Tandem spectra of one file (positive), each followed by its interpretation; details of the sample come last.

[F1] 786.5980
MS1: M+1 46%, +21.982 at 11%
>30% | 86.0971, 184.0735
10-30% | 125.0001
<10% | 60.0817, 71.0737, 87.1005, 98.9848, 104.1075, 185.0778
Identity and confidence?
PC 36:2, C44H84NO8P, [M+H]+; phosphatidylcholine by its class-specific fragments. Retention time: 749 s. Energy setting: 30.
Annotated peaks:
60.0817: C3H10N+
86.0971: C5H12N+
125.0001: C2H6O4P+
184.0735: C5H15NO4P+

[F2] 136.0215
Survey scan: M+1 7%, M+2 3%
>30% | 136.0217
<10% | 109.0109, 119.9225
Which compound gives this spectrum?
The ion is C7H6NS+. Possibly formed in the source. Retention time: 749 s. Energy setting: 30.
Annotated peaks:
109.0109: C6H5S+ (HCN lost)
136.0217: precursor

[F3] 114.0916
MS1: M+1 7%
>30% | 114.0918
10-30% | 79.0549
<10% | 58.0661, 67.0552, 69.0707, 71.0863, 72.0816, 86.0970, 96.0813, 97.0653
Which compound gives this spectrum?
Putatively Caprolactam (C6H11NO, [M+H]+): O=C1CCCCCN1 Could also be Cyclohexanone oxime (ON=C1CCCCC1). Class: Organoheterocyclic compounds / Lactams. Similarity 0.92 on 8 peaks. Retention time: 749 s. Energy setting: 30.
Annotated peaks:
67.0552: C5H7+ (CH5NO lost)
69.0707: C5H9+ (CH3NO lost)
71.0863: C5H11+ (HNCO lost)
72.0816: C4H10N+ (C2H2O lost)
79.0549: C6H7+ (H2O + NH3 lost)
86.0970: C5H12N+ (CO lost)
96.0813: C6H10N+ (H2O lost)
97.0653: C6H9O+ (NH3 lost)
114.0918: precursor

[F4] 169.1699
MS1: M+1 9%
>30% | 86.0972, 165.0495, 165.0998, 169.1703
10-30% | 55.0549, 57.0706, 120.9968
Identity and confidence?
Likely formula C10H20N2 ([M+H]+, ion C10H21N2+). Retention time: 750 s. Energy setting: 30.
Chance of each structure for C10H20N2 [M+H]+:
4-Piperidinopiperidine, C1CCN(C2CCNCC2)CC1 0.46
N-tert-butyl-1-(2-methylpyrrolidin-1-yl)methanimine, CC1CCCN1C=NC(C)(C)C 0.08
3-methyl-2-[(2-methylpropylamino)methyl]butanenitrile, CC(C)CNCC(C#N)C(C)C 0.07
not listed 0.39
Annotated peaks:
55.0549: C4H7+
57.0706: C4H9+
86.0972: C5H12N+ (C5H9N lost)
169.1703: precursor

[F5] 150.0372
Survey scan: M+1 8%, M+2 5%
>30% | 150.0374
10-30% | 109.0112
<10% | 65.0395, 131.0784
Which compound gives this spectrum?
The ion is C8H8NS+. Retention time: 751 s. Energy setting: 30.
Annotated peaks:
65.0395: C5H5+ (C3H3NS lost)
109.0112: C6H5S+ (C2H3N lost)
150.0374: precursor

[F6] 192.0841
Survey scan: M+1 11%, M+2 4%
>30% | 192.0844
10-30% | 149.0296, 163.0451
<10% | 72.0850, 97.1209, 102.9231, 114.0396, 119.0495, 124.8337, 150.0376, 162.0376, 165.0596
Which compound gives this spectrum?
The ion is C11H14NS+. Retention time: 751 s. Energy setting: 30.
Annotated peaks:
149.0296: C8H7NS+•
150.0376: C8H8NS+ (C3H6 lost)
162.0376: C9H8NS+ (C2H6 lost)
163.0451: C9H9NS+•
192.0844: precursor

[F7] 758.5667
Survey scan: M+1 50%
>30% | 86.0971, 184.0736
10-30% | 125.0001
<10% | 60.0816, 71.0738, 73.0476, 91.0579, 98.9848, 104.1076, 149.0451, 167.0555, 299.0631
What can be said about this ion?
Fragments are those of a phosphatidylcholine. Mass fits PC 34:2, C42H80NO8P, as [M+H]+. Retention time: 753 s. Energy setting: 30.
Annotated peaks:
60.0816: C3H10N+
86.0971: C5H12N+
125.0001: C2H6O4P+
184.0736: C5H15NO4P+

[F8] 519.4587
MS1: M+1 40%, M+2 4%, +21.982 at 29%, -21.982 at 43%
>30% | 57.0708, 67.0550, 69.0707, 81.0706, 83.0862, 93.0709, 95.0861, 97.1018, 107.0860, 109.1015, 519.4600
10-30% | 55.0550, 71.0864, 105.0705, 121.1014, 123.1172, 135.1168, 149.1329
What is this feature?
Level 4: C34H63OS+. Retention time: 753 s. Energy setting: 30.
Annotated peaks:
55.0550: C4H7+
57.0708: C4H9+
67.0550: C5H7+
69.0707: C5H9+
71.0864: C5H11+
81.0706: C6H9+
83.0862: C6H11+
93.0709: C7H9+
95.0861: C7H11+
97.1018: C7H13+
105.0705: C8H9+
107.0860: C8H11+
109.1015: C8H13+
121.1014: C9H13+
123.1172: C9H15+
135.1168: C10H15+
149.1329: C11H17+
519.4600: precursor

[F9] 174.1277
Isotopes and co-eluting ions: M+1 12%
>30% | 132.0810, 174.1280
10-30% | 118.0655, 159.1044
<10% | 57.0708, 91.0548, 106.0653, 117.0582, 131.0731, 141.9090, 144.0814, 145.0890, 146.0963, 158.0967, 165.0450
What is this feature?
[M+H]+ of 2,2,4-Trimethyl-1,2-dihydroquinoline (C12H15N); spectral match. c1ccc2c(c1)NC(C)(C)C=C2C. (Quinolines and derivatives). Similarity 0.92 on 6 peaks. Retention time: 753 s. Energy setting: 30.
Annotated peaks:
118.0655: C8H8N+ (C4H8 lost)
132.0810: C9H10N+ (C3H6 lost)
144.0814: C10H10N+ (C2H6 lost)
145.0890: C10H11N+•
158.0967: C11H12N+ (CH4 lost)
159.1044: C11H13N+•
174.1280: precursor

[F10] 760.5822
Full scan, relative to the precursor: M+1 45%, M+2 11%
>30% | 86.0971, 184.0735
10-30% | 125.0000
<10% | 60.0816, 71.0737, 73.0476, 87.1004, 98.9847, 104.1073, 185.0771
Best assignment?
[M+H]+ of PC 34:1, C42H82NO8P (rule-based lipid annotation). Retention time: 753 s. Energy setting: 30.
Annotated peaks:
60.0816: C3H10N+
86.0971: C5H12N+
125.0000: C2H6O4P+
184.0735: C5H15NO4P+

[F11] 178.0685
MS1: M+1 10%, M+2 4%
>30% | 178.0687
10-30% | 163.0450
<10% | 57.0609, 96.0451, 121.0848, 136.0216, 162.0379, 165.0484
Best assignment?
Likely formula C10H11NS ([M+H]+, ion C10H12NS+). Retention time: 754 s. Energy setting: 30.
Chance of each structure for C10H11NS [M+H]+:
2-propan-2-yl-1,3-benzothiazole, CC(C)c1nc2ccccc2s1 0.07
2-propan-2-ylthieno[2,3-b]pyridine, CC(C)c1cc2cccnc2s1 0.04
not listed 0.89
Annotated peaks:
136.0216: C7H6NS+ (C3H6 lost)
162.0379: C9H8NS+ (CH4 lost)
163.0450: C9H9NS+•
178.0687: precursor

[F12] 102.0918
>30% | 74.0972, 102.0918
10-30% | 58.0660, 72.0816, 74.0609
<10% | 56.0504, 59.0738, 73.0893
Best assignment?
The ion is C5H12NO+. Retention time: 754 s. Energy setting: 30.
Annotated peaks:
58.0660: C3H8N+ (C2H4O lost)
72.0816: C4H10N+ (CH2O lost)
74.0609: C3H8NO+ (C2H4 lost)
74.0972: C4H12N+ (CO lost)
102.0918: precursor

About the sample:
Species: Homo sapiens
Mass spectrometer: Thermo Q Exactive Orbitrap
Time: 24 h
Material: cultured cells
Strain: T24 bladder cancer cell line
Method: positive mode, reversed phase
Sample: treatment: Hypoxia plus glucose restriction; sample source: T24 cells
Data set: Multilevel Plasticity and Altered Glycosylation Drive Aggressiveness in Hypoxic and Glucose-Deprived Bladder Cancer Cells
